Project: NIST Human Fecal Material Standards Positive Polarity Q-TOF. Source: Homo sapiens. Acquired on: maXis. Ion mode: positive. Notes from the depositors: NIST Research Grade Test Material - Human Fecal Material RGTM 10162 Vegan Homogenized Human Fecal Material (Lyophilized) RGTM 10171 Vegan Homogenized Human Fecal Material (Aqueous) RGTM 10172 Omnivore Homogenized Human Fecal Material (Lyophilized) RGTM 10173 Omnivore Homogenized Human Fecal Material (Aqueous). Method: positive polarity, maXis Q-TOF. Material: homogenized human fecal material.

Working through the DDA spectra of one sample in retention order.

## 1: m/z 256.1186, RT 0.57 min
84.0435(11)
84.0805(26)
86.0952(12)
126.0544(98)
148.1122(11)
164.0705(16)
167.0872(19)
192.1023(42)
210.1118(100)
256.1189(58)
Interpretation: Ion formula probably C12H18NO5+. (p = 0.69).
Peak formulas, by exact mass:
  m/z 84.0435 C4H6NO+
  m/z 84.0805 C5H10N+
  m/z 86.0952 C5H12N+
  m/z 126.0544 C6H8NO2+
  m/z 148.1122 C10H14N+
  m/z 164.0705 C9H10NO2+
  m/z 192.1023 C11H14NO2+
  m/z 210.1118 C11H16NO3+
  m/z 256.1189 C12H18NO5+ (precursor)

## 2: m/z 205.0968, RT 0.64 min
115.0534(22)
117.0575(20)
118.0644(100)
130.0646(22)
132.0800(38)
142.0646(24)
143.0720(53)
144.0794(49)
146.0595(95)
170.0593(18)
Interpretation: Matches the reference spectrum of Tryptophan. Formula C11H12N2O2, ion [M+H]+, structure NC(Cc1c[nH]c2ccccc12)C(=O)O.
Peak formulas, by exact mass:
  m/z 115.0534 C9H7+
  m/z 117.0575 C8H7N+•
  m/z 118.0644 C8H8N+ from *c1c[nH]c2ccccc12
  m/z 130.0646 C9H8N+ indolylmethyl (quinolinium)
  m/z 132.0800 C9H10N+ from *Cc1c[nH]c2ccccc12
  m/z 142.0646 C10H8N+
  m/z 143.0720 C10H9N+•
  m/z 144.0794 C10H10N+
  m/z 146.0595 C9H8NO+
  m/z 170.0593 C11H8NO+

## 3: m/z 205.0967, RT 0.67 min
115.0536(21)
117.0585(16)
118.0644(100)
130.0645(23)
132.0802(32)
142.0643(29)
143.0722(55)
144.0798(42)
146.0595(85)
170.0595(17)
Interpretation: Putatively Tryptophan (C11H12N2O2, [M+H]+): C(=O)(O)C(N)Cc1c[nH]c2ccccc12.
Peak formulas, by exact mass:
  m/z 115.0536 C9H7+
  m/z 118.0644 C8H8N+ from *c1c[nH]c2ccccc12
  m/z 130.0645 C9H8N+ indolylmethyl (quinolinium)
  m/z 132.0802 C9H10N+ from *Cc1c[nH]c2ccccc12
  m/z 142.0643 C10H8N+
  m/z 143.0722 C10H9N+•
  m/z 144.0798 C10H10N+
  m/z 146.0595 C9H8NO+
  m/z 170.0595 C11H8NO+

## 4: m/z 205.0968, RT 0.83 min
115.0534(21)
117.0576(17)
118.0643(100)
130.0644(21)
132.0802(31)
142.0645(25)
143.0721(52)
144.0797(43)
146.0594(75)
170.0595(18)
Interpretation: Putatively Tryptophan (C11H12N2O2, [M+H]+): O=C(O)C(N)Cc1c[nH]c2ccccc12.
Peak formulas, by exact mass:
  m/z 115.0534 C9H7+
  m/z 117.0576 C8H7N+•
  m/z 118.0643 C8H8N+ from *c1c[nH]c2ccccc12
  m/z 130.0644 C9H8N+ indolylmethyl (quinolinium)
  m/z 132.0802 C9H10N+ from *Cc1c[nH]c2ccccc12
  m/z 142.0645 C10H8N+
  m/z 143.0721 C10H9N+•
  m/z 144.0797 C10H10N+
  m/z 146.0594 C9H8NO+
  m/z 170.0595 C11H8NO+

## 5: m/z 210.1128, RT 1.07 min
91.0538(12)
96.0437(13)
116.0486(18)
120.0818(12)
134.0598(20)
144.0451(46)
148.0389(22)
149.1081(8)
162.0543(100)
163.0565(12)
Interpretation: Ion formula C11H16NO3+; adduct and structure open. (p = 0.99).
Peak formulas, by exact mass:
  m/z 91.0538 C7H7+
  m/z 96.0437 C5H6NO+
  m/z 116.0486 C8H6N+
  m/z 134.0598 C8H8NO+
  m/z 148.0389 C8H6NO2+
  m/z 162.0543 C9H8NO2+

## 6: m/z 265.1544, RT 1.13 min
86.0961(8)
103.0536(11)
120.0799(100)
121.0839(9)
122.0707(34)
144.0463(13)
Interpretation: Likely formula C14H20N2O3 ([M+H]+, ion C14H21N2O3+). Class: Carboxylic acids and derivatives. (p = 0.96).
Peak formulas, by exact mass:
  m/z 86.0961 C5H12N+
  m/z 103.0536 C8H7+
Candidates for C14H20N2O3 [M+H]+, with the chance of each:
  12% Phenylalanylvaline, CC(C)C(NC(=O)C(N)Cc1ccccc1)C(=O)O
  4% Valylphenylalanine, CC(C)C(N)C(=O)NC(Cc1ccccc1)C(=O)O
  84% none of these

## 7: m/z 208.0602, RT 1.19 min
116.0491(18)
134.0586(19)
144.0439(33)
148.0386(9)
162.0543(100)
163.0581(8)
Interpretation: Likely formula C10H9NO4 ([M+H]+, ion C10H10NO4+). Class: Indoles and derivatives. (p = 1.00).
Peak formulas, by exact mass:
  m/z 116.0491 C8H6N+
  m/z 134.0586 C8H8NO+
  m/z 144.0439 C9H6NO+
  m/z 148.0386 C8H6NO2+
  m/z 162.0543 C9H8NO2+
Candidates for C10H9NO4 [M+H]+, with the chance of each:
  14% 2-(7-hydroxy-2-oxo-1,3-dihydroindol-3-yl)acetic acid, O=C(O)CC1C(=O)Nc2c(O)cccc21
  5% 2-(6-hydroxy-2-oxo-1,3-dihydroindol-3-yl)acetic acid, O=C(O)CC1C(=O)Nc2cc(O)ccc21
  3% 2-(5-hydroxy-2-oxo-1,3-dihydroindol-3-yl)acetic acid, O=C(O)CC1C(=O)Nc2ccc(O)cc21 (in silico)
  78% none of these

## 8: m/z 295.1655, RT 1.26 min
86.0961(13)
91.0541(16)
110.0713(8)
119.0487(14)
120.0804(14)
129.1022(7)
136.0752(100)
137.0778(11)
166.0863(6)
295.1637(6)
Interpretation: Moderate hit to H-Tyr-Leu-OH, Oc1ccc(CC(N)C(=O)NC(CC(C)C)C(=O)O)cc1; C15H22N2O4 as [M+H]+. The formula is firmer than the structure. The spectrum does not separate it from H-Tyr-Ile-OH (CCC(C)C(NC(=O)C(N)Cc1ccc(O)cc1)C(=O)O).
Peak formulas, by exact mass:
  m/z 86.0961 C5H12N+
  m/z 91.0541 C7H7+
  m/z 119.0487 C8H7O+
  m/z 129.1022 C6H13N2O+
  m/z 136.0752 C8H10NO+
  m/z 166.0863 C9H12NO2+
  m/z 295.1637 C15H23N2O4+ (precursor)

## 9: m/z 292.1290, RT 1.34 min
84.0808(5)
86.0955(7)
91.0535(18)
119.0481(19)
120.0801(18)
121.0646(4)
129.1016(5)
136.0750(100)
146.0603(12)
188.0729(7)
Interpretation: Ion formula C14H18N3O4+; adduct and structure open. (p = 0.93).
Peak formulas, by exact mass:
  m/z 84.0808 C5H10N+
  m/z 86.0955 C5H12N+
  m/z 91.0535 C7H7+
  m/z 119.0481 C8H7O+
  m/z 121.0646 C8H9O+
  m/z 129.1016 C6H13N2O+
  m/z 136.0750 C8H10NO+
  m/z 146.0603 C9H8NO+

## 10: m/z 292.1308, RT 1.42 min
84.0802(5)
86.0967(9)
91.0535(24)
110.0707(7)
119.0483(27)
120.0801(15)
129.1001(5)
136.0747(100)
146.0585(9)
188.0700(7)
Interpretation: Ion formula C14H18N3O4+; adduct and structure open. (p = 0.93).
Peak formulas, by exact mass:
  m/z 84.0802 C5H10N+
  m/z 86.0967 C5H12N+
  m/z 91.0535 C7H7+
  m/z 110.0707 C5H8N3+
  m/z 119.0483 C8H7O+
  m/z 136.0747 C8H10NO+
  m/z 146.0585 C9H8NO+
  m/z 188.0700 C11H10NO2+

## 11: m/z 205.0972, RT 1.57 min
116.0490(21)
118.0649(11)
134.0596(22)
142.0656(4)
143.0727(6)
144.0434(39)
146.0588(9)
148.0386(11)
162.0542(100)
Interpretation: Ion formula C11H13N2O2+; adduct and structure open. (p = 1.00).
Peak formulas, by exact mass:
  m/z 116.0490 C8H6N+
  m/z 118.0649 C8H8N+
  m/z 134.0596 C8H8NO+
  m/z 142.0656 C10H8N+
  m/z 144.0434 C9H6NO+
  m/z 146.0588 C9H8NO+
  m/z 148.0386 C8H6NO2+
  m/z 162.0542 C9H8NO2+

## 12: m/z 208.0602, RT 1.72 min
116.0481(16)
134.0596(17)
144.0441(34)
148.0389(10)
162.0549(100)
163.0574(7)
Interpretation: Likely formula C10H9NO4 ([M+H]+, ion C10H10NO4+). (p = 1.00).
Peak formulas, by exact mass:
  m/z 116.0481 C8H6N+
  m/z 134.0596 C8H8NO+
  m/z 144.0441 C9H6NO+
  m/z 148.0389 C8H6NO2+
  m/z 162.0549 C9H8NO2+
Candidates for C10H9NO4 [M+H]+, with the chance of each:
  14% 2-(7-hydroxy-2-oxo-1,3-dihydroindol-3-yl)acetic acid, O=C(O)CC1C(=O)Nc2c(O)cccc21
  5% 2-(6-hydroxy-2-oxo-1,3-dihydroindol-3-yl)acetic acid, O=C(O)CC1C(=O)Nc2cc(O)ccc21
  3% 2-(5-hydroxy-2-oxo-1,3-dihydroindol-3-yl)acetic acid, O=C(O)CC1C(=O)Nc2ccc(O)cc21 (in silico)
  78% none of these

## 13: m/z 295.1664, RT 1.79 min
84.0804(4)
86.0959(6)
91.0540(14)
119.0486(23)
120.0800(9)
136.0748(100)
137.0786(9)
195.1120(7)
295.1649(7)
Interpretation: [M+H]+ of C15H22N2O4: H-Tyr-Leu-OH, CC(C)CC(NC(=O)C(N)Cc1ccc(O)cc1)C(=O)O, or an isomer much like it. (p = 0.91).
Peak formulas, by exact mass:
  m/z 84.0804 C5H10N+
  m/z 86.0959 C5H12N+
  m/z 91.0540 C7H7+
  m/z 119.0486 C8H7O+
  m/z 136.0748 C8H10NO+
  m/z 195.1120 C10H15N2O2+
  m/z 295.1649 C15H23N2O4+ (precursor)
Candidates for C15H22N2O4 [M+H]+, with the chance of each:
  19% H-Tyr-Leu-OH, CC(C)CC(NC(=O)C(N)Cc1ccc(O)cc1)C(=O)O
  9% H-Tyr-Ile-OH, CCC(C)C(NC(=O)C(N)Cc1ccc(O)cc1)C(=O)O
  72% none of these

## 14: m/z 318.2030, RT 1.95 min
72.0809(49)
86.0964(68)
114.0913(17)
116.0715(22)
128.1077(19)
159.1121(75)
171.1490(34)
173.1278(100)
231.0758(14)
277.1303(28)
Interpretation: Likely formula C14H27N3O5 ([M+H]+, ion C14H28N3O5+). (p = 0.97).
Peak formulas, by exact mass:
  m/z 72.0809 C4H10N+
  m/z 86.0964 C5H12N+
  m/z 114.0913 C6H12NO+
  m/z 159.1121 C7H15N2O2+
  m/z 171.1490 C9H19N2O+
  m/z 173.1278 C8H17N2O2+
Candidates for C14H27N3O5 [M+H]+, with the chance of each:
  8% Ser-Val-Leu, CC(C)CC(NC(=O)C(NC(=O)C(N)CO)C(C)C)C(=O)O
  5% Ser-Val-Ile, CCC(C)C(NC(=O)C(NC(=O)C(N)CO)C(C)C)C(=O)O
  3% Ser-Leu-Val, CC(C)CC(NC(=O)C(N)CO)C(=O)NC(C(=O)O)C(C)C
  84% none of these

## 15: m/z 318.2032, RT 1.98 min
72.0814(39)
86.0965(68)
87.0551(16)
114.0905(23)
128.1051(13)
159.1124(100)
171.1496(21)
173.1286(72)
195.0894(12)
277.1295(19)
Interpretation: Likely formula C14H27N3O5 ([M+H]+, ion C14H28N3O5+). (p = 0.97).
Peak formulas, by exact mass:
  m/z 72.0814 C4H10N+
  m/z 86.0965 C5H12N+
  m/z 87.0551 C3H7N2O+
  m/z 114.0905 C6H12NO+
  m/z 159.1124 C7H15N2O2+
  m/z 171.1496 C9H19N2O+
  m/z 173.1286 C8H17N2O2+
Candidates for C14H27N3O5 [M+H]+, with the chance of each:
  8% Ser-Val-Leu, CC(C)CC(NC(=O)C(NC(=O)C(N)CO)C(C)C)C(=O)O
  5% Ser-Val-Ile, CCC(C)C(NC(=O)C(NC(=O)C(N)CO)C(C)C)C(=O)O
  3% Ser-Leu-Val, CC(C)CC(NC(=O)C(N)CO)C(=O)NC(C(=O)O)C(C)C
  84% none of these

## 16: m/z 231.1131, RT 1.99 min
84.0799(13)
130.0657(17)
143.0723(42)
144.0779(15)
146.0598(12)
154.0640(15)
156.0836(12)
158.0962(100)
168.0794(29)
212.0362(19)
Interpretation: C13H14N2O2, [M+H]+: Tetrahydroharman-3-carboxylic acid or an isomer (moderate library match). c12ccccc1[nH]c1c2CC(C(=O)O)NC1C.
Peak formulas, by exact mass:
  m/z 130.0657 C9H8N+
  m/z 143.0723 C10H9N+•
  m/z 146.0598 C9H8NO+
  m/z 154.0640 C11H8N+
  m/z 158.0962 C11H12N+
  m/z 168.0794 C12H10N+

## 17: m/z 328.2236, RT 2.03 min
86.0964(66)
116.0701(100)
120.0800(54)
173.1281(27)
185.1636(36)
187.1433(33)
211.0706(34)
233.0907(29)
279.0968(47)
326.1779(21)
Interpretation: Likely formula C16H29N3O4 ([M+H]+, ion C16H30N3O4+). (p = 0.96).
Peak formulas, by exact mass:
  m/z 86.0964 C5H12N+
  m/z 116.0701 C5H10NO2+
  m/z 173.1281 C8H17N2O2+
  m/z 185.1636 C10H21N2O+
  m/z 187.1433 C9H19N2O2+

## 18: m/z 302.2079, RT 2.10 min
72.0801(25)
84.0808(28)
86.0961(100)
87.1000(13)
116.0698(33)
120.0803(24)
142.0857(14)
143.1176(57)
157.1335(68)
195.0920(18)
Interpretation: Likely formula C14H27N3O4 ([M+H]+, ion C14H28N3O4+). (p = 0.93).
Peak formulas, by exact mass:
  m/z 72.0801 C4H10N+
  m/z 84.0808 C5H10N+
  m/z 86.0961 C5H12N+
  m/z 116.0698 C5H10NO2+
  m/z 142.0857 C7H12NO2+
  m/z 143.1176 C7H15N2O+
  m/z 157.1335 C8H17N2O+
Candidates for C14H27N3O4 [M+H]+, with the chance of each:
  12% Ala-Leu-Val, CC(C)CC(NC(=O)C(C)N)C(=O)NC(C(=O)O)C(C)C
  11% Ala-Ile-Val, CCC(C)C(NC(=O)C(C)N)C(=O)NC(C(=O)O)C(C)C
  3% Leu-Ala-Val, CC(C)CC(N)C(=O)NC(C)C(=O)NC(C(=O)O)C(C)C
  74% none of these

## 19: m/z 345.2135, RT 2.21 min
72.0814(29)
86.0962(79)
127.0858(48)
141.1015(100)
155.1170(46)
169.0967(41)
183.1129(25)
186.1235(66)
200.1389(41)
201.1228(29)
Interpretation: Likely formula C15H28N4O5 ([M+H]+, ion C15H29N4O5+). (p = 0.98).
Peak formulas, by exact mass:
  m/z 72.0814 C4H10N+
  m/z 86.0962 C5H12N+
  m/z 127.0858 C6H11N2O+
  m/z 141.1015 C7H13N2O+
  m/z 155.1170 C8H15N2O+
  m/z 169.0967 C8H13N2O2+
  m/z 183.1129 C9H15N2O2+
  m/z 186.1235 C8H16N3O2+
  m/z 200.1389 C9H18N3O2+
  m/z 201.1228 C9H17N2O3+
Candidates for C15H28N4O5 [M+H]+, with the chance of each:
  19% Asn-Val-Leu, CC(C)CC(NC(=O)C(NC(=O)C(N)CC(N)=O)C(C)C)C(=O)O
  5% Asn-Val-Ile, CCC(C)C(NC(=O)C(NC(=O)C(N)CC(N)=O)C(C)C)C(=O)O
  76% none of these

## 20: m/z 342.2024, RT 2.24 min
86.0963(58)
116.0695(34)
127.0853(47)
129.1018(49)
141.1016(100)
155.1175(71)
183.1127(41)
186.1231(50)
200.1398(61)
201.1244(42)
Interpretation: Ion formula C16H28N3O5+; adduct and structure open. Another ion of the same compound would help confirm this. (p = 0.91).
Peak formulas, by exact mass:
  m/z 86.0963 C5H12N+
  m/z 116.0695 C5H10NO2+
  m/z 127.0853 C6H11N2O+
  m/z 129.1018 C6H13N2O+
  m/z 141.1016 C7H13N2O+
  m/z 155.1175 C8H15N2O+
  m/z 183.1127 C9H15N2O2+
  m/z 186.1231 C8H16N3O2+

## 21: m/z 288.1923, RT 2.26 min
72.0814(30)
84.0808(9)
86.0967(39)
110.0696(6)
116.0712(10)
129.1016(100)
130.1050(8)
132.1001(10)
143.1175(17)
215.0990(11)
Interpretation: Likely formula C13H25N3O4 ([M+H]+, ion C13H26N3O4+). (p = 0.93).
Peak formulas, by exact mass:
  m/z 72.0814 C4H10N+
  m/z 84.0808 C5H10N+
  m/z 86.0967 C5H12N+
  m/z 116.0712 C5H10NO2+
  m/z 129.1016 C6H13N2O+
  m/z 143.1175 C7H15N2O+
Candidates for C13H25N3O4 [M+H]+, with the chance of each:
  7% Gly-Ile-Val, CCC(C)C(NC(=O)CN)C(=O)NC(C(=O)O)C(C)C
  6% Gly-Val-Ile, CCC(C)C(NC(=O)C(NC(=O)CN)C(C)C)C(=O)O
  87% none of these

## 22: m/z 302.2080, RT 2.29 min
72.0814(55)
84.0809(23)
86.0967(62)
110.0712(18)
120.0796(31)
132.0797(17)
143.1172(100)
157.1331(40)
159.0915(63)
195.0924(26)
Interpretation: Likely formula C14H27N3O4 ([M+H]+, ion C14H28N3O4+). (p = 0.91).
Peak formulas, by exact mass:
  m/z 72.0814 C4H10N+
  m/z 84.0809 C5H10N+
  m/z 86.0967 C5H12N+
  m/z 110.0712 C5H8N3+
  m/z 132.0797 C9H10N+
  m/z 143.1172 C7H15N2O+
  m/z 157.1331 C8H17N2O+
  m/z 159.0915 C10H11N2+
Candidates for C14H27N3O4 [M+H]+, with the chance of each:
  18% Ala-Val-Leu, CC(C)CC(NC(=O)C(NC(=O)C(C)N)C(C)C)C(=O)O
  11% Ala-Val-Ile, CCC(C)C(NC(=O)C(NC(=O)C(C)N)C(C)C)C(=O)O
  71% none of these

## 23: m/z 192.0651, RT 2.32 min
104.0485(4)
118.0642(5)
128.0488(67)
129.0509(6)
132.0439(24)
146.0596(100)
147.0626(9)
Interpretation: (2-oxo-2,3-dihydro-1H-indol-3-yl)acetic acid, C10H9NO3, [M+H]+, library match (level 2). SMILES C1(O)=Nc2ccccc2C1CC(=O)O Alternative with the same formula: 2-oxo-1,2,3,4-tetrahydroquinoline-4-carboxylic acid (O=C1CC(C(=O)O)c2ccccc2N1).
Peak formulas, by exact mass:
  m/z 104.0485 C7H6N+
  m/z 118.0642 C8H8N+
  m/z 128.0488 C9H6N+
  m/z 132.0439 C8H6NO+
  m/z 146.0596 C9H8NO+

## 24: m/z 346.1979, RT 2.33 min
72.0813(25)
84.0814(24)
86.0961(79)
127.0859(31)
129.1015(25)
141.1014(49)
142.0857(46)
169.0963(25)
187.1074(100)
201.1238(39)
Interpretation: Likely formula C15H27N3O6 ([M+H]+, ion C15H28N3O6+). (p = 0.97).
Peak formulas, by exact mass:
  m/z 72.0813 C4H10N+
  m/z 84.0814 C5H10N+
  m/z 86.0961 C5H12N+
  m/z 127.0859 C6H11N2O+
  m/z 129.1015 C6H13N2O+
  m/z 141.1014 C7H13N2O+
  m/z 142.0857 C7H12NO2+
  m/z 169.0963 C8H13N2O2+
  m/z 187.1074 C8H15N2O3+
  m/z 201.1238 C9H17N2O3+

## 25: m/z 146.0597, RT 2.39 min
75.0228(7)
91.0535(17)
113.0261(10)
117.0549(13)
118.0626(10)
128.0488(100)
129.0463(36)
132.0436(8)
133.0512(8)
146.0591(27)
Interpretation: Ion formula C9H8NO+; adduct and structure open. Class: Isoquinolines and derivatives. (p = 1.00).
Peak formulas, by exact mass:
  m/z 91.0535 C7H7+
  m/z 128.0488 C9H6N+
  m/z 132.0436 C8H6NO+
  m/z 146.0591 C9H8NO+ (precursor)

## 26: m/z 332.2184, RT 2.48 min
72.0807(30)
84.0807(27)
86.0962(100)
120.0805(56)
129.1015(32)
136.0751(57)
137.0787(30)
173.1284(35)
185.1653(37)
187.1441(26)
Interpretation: Likely formula C15H29N3O5 ([M+H]+, ion C15H30N3O5+). (p = 0.97).
Peak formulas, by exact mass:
  m/z 72.0807 C4H10N+
  m/z 84.0807 C5H10N+
  m/z 86.0962 C5H12N+
  m/z 129.1015 C6H13N2O+
  m/z 136.0751 C8H10NO+
  m/z 173.1284 C8H17N2O2+
  m/z 185.1653 C10H21N2O+
  m/z 187.1441 C9H19N2O2+

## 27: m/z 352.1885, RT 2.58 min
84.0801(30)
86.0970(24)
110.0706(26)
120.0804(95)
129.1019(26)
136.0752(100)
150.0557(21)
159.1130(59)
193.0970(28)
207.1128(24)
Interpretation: Likely formula C17H25N3O5 ([M+H]+, ion C17H26N3O5+). (p = 0.91).
Peak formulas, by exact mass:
  m/z 84.0801 C5H10N+
  m/z 86.0970 C5H12N+
  m/z 110.0706 C5H8N3+
  m/z 129.1019 C6H13N2O+
  m/z 136.0752 C8H10NO+
  m/z 159.1130 C7H15N2O2+
  m/z 193.0970 C10H13N2O2+
  m/z 207.1128 C11H15N2O2+

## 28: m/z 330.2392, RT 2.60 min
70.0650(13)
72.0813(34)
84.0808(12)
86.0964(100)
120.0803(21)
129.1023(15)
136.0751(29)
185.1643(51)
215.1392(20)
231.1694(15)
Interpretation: Likely formula C16H31N3O4 ([M+H]+, ion C16H32N3O4+). (p = 0.93).
Peak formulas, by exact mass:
  m/z 70.0650 C4H8N+
  m/z 72.0813 C4H10N+
  m/z 84.0808 C5H10N+
  m/z 86.0964 C5H12N+
  m/z 129.1023 C6H13N2O+
  m/z 136.0751 C8H10NO+
  m/z 185.1643 C10H21N2O+
  m/z 215.1392 C10H19N2O3+
  m/z 231.1694 C11H23N2O3+

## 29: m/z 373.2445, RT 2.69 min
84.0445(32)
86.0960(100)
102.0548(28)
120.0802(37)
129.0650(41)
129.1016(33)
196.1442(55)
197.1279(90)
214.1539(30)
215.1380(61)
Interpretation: Likely formula C17H32N4O5 ([M+H]+, ion C17H33N4O5+). (p = 0.99).
Peak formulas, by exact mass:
  m/z 84.0445 C4H6NO+
  m/z 86.0960 C5H12N+
  m/z 102.0548 C4H8NO2+
  m/z 129.0650 C5H9N2O2+
  m/z 129.1016 C6H13N2O+
  m/z 196.1442 C10H18N3O+
  m/z 197.1279 C10H17N2O2+
  m/z 214.1539 C10H20N3O2+
  m/z 215.1380 C10H19N2O3+

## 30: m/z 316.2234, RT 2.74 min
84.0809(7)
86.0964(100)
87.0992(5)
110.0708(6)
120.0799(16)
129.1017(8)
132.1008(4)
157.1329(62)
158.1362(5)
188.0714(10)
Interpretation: Likely formula C15H29N3O4 ([M+H]+, ion C15H30N3O4+). (p = 0.93).
Peak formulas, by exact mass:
  m/z 84.0809 C5H10N+
  m/z 86.0964 C5H12N+
  m/z 110.0708 C5H8N3+
  m/z 129.1017 C6H13N2O+
  m/z 132.1008 C6H14NO2+
  m/z 157.1329 C8H17N2O+
Candidates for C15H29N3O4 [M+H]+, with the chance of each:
  13% Leu-Ala-Leu, CC(C)CC(N)C(=O)NC(C)C(=O)NC(CC(C)C)C(=O)O
  4% Leu-Ala-Ile, CCC(C)C(NC(=O)C(C)NC(=O)C(N)CC(C)C)C(=O)O
  4% Ile-Ala-Leu, CCC(C)C(N)C(=O)NC(C)C(=O)NC(CC(C)C)C(=O)O
  3% Ile-Ala-Ile, CCC(C)C(N)C(=O)NC(C)C(=O)NC(C(=O)O)C(C)CC
  76% none of these
